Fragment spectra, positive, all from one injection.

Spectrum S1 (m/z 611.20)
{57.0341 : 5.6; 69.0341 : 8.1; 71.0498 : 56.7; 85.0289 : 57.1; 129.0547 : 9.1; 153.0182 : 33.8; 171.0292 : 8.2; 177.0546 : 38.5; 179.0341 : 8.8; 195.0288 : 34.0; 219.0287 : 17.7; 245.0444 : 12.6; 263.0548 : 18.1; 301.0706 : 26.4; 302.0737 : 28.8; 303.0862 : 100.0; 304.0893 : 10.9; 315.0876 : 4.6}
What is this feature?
Hesperidin, C28H34O15, [M+H]+, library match (level 2). SMILES COc1ccc(C2CC(=O)c3c(O)cc(OC4OC(COC5OC(C)C(O)C(O)C5O)C(O)C(O)C4O)cc3O2)cc1O The isomer Neohesperidin (COc1ccc(C2CC(=O)c3c(O)cc(OC4OC(CO)C(O)C(O)C4OC4OC(C)C(O)C(O)C4O)cc3O2)cc1O) fits about as well. Class: Phenylpropanoids and polyketides / Flavonoids. Observed at 2.3 min.
Assigned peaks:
- 315.0876: C17H15O6+
- 303.0862: C16H15O6+
- 263.0548: C13H11O6+
- 245.0444: C13H9O5+
- 219.0287: C11H7O5+
- 195.0288: C9H7O5+
- 179.0341: C9H7O4+
- 177.0546: C10H9O3+
- 153.0182: C7H5O4+
- 129.0547: C6H9O3+
- 85.0289: C4H5O2+
- 71.0498: C4H7O+
- 69.0341: C4H5O+
- 57.0341: C3H5O+

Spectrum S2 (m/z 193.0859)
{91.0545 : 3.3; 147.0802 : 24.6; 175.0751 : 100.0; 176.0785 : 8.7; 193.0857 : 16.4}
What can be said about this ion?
Level 2: 5-Methylmellein | C11H12O3 | [M+H]+ | Cc1ccc(O)c2c1CC(C)OC2=O. Compound class: Benzopyrans. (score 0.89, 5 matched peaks). Observed at 2.7 min.
Assigned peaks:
- 193.0857: precursor
- 175.0751: C11H11O2+ (H2O lost)
- 147.0802: C10H11O+ (CH2O2 lost)
- 91.0545: C7H7+ benzyl/tropylium

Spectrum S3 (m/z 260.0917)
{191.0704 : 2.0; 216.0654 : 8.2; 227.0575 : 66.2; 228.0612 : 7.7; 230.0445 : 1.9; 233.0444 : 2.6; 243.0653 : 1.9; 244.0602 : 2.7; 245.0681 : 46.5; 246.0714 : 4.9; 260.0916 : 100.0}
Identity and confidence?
Neutral formula C14H13NO4 ([M+H]+); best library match Skimmianine, SMILES COc1ccc2c(OC)c3ccoc3nc2c1OC. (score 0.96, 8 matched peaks). Observed at 3.4 min.
Assigned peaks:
- 260.0916: precursor
- 245.0681: C13H11NO4+•
- 244.0602: C13H10NO4+ (CH4 lost)
- 230.0445: C12H8NO4+ (C2H6 lost)
- 227.0575: C13H9NO3+•
- 216.0654: C12H10NO3+ (C2H4O lost)

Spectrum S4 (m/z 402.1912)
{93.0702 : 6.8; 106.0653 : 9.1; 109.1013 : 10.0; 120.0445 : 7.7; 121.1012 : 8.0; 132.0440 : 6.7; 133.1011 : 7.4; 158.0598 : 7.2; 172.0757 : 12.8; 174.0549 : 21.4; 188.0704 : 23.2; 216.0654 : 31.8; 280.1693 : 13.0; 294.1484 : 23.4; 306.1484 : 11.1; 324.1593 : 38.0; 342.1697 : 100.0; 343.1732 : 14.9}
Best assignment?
C22H27NO6, [M+H]+: CC(=O)OCn1c(=O)c2c(c3ccccc31)OC(C)(C)C1CCC(C)(O)C(O)C21 or an isomer (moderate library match). Observed at 4.4 min.
Assigned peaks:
- 342.1697: C20H24NO4+ (C2H4O2 lost)
- 324.1593: C20H22NO3+ (C2H6O3 lost)
- 306.1484: C20H20NO2+ (C2H8O4 lost)
- 294.1484: C19H20NO2+
- 280.1693: C19H22NO+
- 216.0654: C12H10NO3+
- 188.0704: C11H10NO2+
- 174.0549: C10H8NO2+
- 172.0757: C11H10NO+
- 158.0598: C10H8NO+
- 133.1011: C10H13+
- 132.0440: C8H6NO+
- 120.0445: C7H6NO+
- 109.1013: C8H13+
- 106.0653: C7H8N+
- 93.0702: C7H9+

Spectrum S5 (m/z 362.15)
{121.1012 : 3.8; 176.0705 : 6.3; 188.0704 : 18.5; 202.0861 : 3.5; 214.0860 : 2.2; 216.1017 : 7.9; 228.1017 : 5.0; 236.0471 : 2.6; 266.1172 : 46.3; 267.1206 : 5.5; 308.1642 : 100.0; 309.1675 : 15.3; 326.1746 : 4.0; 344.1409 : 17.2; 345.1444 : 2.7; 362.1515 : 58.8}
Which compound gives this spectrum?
Level 3: C20H24ClNO3 | [M+H]+ | Chloroaustralasine A or isomer | Cn1c(=O)c2c(c3ccccc31)OC(C)(C)C1CCC(C)(O)C(Cl)C21 The isomer Isochloroaustralasine A (Cn1c2c(c(=O)c3ccccc31)C1C(Cl)C(C)(O)CCC1C(C)(C)O2) fits about as well. (Quinolines and derivatives). Observed at 4.4 min.
Assigned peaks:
- 362.1515: precursor
- 344.1409: C20H23ClNO2+ (H2O lost)
- 308.1642: C20H22NO2+ (H3ClO lost)
- 266.1172: C17H16NO2+ (C3H9ClO lost)
- 228.1017: C14H14NO2+
- 216.1017: C13H14NO2+
- 214.0860: C13H12NO2+
- 202.0861: C12H12NO2+
- 188.0704: C11H10NO2+
- 176.0705: C10H10NO2+

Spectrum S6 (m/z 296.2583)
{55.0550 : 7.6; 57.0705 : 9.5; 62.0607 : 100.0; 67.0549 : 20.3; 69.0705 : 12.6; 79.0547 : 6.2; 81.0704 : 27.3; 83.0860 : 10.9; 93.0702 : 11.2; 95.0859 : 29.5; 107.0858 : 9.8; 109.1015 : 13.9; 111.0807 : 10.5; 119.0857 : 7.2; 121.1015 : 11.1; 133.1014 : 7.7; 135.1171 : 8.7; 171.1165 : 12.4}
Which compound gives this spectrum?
Fragments are those of a N-acylethanolamine. Mass fits NAE 16:2, C18H33NO2, as [M+H]+. Observed at 4.5 min.
Assigned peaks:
- 135.1171: C10H15+
- 133.1014: C10H13+
- 119.0857: C9H11+
- 111.0807: C7H11O+
- 109.1015: C8H13+
- 107.0858: C8H11+
- 95.0859: C7H11+
- 93.0702: C7H9+
- 83.0860: C6H11+
- 81.0704: C6H9+
- 79.0547: C6H7+
- 69.0705: C5H9+
- 67.0549: C5H7+
- 62.0607: C2H8NO+
- 57.0705: C4H9+
- 55.0550: C4H7+

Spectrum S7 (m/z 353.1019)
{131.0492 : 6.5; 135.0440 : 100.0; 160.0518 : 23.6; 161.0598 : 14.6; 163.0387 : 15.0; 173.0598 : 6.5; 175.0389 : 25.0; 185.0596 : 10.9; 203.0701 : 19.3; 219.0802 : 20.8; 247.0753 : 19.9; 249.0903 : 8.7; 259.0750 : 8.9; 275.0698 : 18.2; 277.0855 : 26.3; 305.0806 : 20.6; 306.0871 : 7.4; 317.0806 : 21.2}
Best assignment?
C20H16O6, [M+H]+: Savinin or an isomer (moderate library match). O=C1OCC(Cc2ccc3c(c2)OCO3)C1=Cc1ccc2c(c1)OCO2. Observed at 4.7 min.
Assigned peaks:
- 317.0806: C20H13O4+ (2 H2O lost)
- 305.0806: C19H13O4+ (CH4O2 lost)
- 277.0855: C18H13O3+ (C2H4O3 lost)
- 275.0698: C18H11O3+ (C2H6O3 lost)
- 259.0750: C18H11O2+ (C2H6O4 lost)
- 247.0753: C17H11O2+
- 219.0802: C16H11O+
- 185.0596: C12H9O2+
- 175.0389: C10H7O3+
- 173.0598: C11H9O2+
- 163.0387: C9H7O3+
- 161.0598: C10H9O2+
- 160.0518: C10H8O2+•
- 135.0440: C8H7O2+
- 131.0492: C9H7O+

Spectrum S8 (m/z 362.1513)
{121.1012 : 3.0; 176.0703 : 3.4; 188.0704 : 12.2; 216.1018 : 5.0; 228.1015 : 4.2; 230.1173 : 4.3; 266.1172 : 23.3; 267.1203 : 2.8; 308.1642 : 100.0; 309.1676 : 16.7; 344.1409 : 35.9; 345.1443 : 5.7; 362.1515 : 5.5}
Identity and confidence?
[M+H]+ of C20H24ClNO3. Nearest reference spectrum Chloroaustralasine A, Cn1c(=O)c2c(c3ccccc31)OC(C)(C)C1CCC(C)(O)C(Cl)C21; the fit is partial, so an isomer is as likely. The spectrum does not separate it from Isochloroaustralasine A (Cn1c2c(c(=O)c3ccccc31)C1C(Cl)C(C)(O)CCC1C(C)(C)O2). Belongs to Organoheterocyclic compounds > Quinolines and derivatives. Observed at 5.4 min.
Assigned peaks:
- 362.1515: precursor
- 344.1409: C20H23ClNO2+ (H2O lost)
- 308.1642: C20H22NO2+ (H3ClO lost)
- 266.1172: C17H16NO2+ (C3H9ClO lost)
- 230.1173: C14H16NO2+
- 228.1015: C14H14NO2+
- 216.1018: C13H14NO2+
- 188.0704: C11H10NO2+
- 176.0703: C10H10NO2+

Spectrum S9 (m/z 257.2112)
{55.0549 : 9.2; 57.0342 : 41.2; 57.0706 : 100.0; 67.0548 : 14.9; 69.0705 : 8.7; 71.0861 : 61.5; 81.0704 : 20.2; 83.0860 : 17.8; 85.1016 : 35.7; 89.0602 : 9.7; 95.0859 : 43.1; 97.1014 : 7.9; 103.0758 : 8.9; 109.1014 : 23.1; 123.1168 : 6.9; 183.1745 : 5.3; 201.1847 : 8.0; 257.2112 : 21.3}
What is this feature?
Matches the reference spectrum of MG 12:0: C15H30O4, ion [M+H-H2O]+. Observed at 5.8 min.
Assigned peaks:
- 257.2112: precursor
- 201.1847: C12H25O2+ (C3H4O lost)
- 183.1745: C12H23O+ (C3H6O2 lost)
- 123.1168: C9H15+
- 109.1014: C8H13+
- 103.0758: C5H11O2+
- 97.1014: C7H13+
- 95.0859: C7H11+
- 85.1016: C6H13+
- 83.0860: C6H11+
- 81.0704: C6H9+
- 71.0861: C5H11+
- 69.0705: C5H9+
- 67.0548: C5H7+
- 57.0706: C4H9+
- 57.0342: C3H5O+
- 55.0549: C4H7+

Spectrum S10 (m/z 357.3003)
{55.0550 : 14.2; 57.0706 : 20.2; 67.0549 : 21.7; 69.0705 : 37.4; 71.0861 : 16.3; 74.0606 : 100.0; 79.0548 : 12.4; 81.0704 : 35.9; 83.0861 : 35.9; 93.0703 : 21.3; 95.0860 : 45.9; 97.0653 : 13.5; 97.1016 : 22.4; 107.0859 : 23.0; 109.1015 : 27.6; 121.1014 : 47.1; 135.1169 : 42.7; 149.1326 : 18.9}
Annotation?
Formula only (level 4): C21H40O4, [M+H]+. Observed at 6.2 min.
Assigned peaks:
- 149.1326: C11H17+
- 135.1169: C10H15+
- 109.1015: C8H13+
- 107.0859: C8H11+
- 97.1016: C7H13+
- 97.0653: C6H9O+
- 95.0860: C7H11+
- 93.0703: C7H9+
- 83.0861: C6H11+
- 81.0704: C6H9+
- 79.0548: C6H7+
- 71.0861: C5H11+
- 69.0705: C5H9+
- 67.0549: C5H7+
- 57.0706: C4H9+
- 55.0550: C4H7+

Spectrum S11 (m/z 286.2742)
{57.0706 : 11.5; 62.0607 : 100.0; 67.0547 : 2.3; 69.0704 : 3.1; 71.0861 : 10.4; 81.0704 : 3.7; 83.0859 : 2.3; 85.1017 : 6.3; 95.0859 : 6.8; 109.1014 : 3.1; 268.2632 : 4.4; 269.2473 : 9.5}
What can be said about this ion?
Pentadecanoyl Ethanolamide, C17H35NO2, [M+H]+, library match (level 2). SMILES CCCCCCCCCCCCCCC(=O)NCCO Chain, branch and double-bond positions are not determined. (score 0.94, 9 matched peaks). Observed at 6.5 min.
Assigned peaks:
- 269.2473: C17H33O2+ (NH3 lost)
- 268.2632: C17H34NO+ (H2O lost)
- 109.1014: C8H13+
- 95.0859: C7H11+
- 85.1017: C6H13+
- 83.0859: C6H11+
- 81.0704: C6H9+
- 71.0861: C5H11+
- 69.0704: C5H9+
- 67.0547: C5H7+
- 62.0607: C2H8NO+
- 57.0706: C4H9+

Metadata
Species: Euphorbiaceae
MS platform: Q-Exactive Plus
Preparation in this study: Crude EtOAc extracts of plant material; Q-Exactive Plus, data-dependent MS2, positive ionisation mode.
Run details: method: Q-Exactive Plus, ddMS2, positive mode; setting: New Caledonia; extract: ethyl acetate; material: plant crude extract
Title: New Caledonian Euphorbiaceae part1
Repository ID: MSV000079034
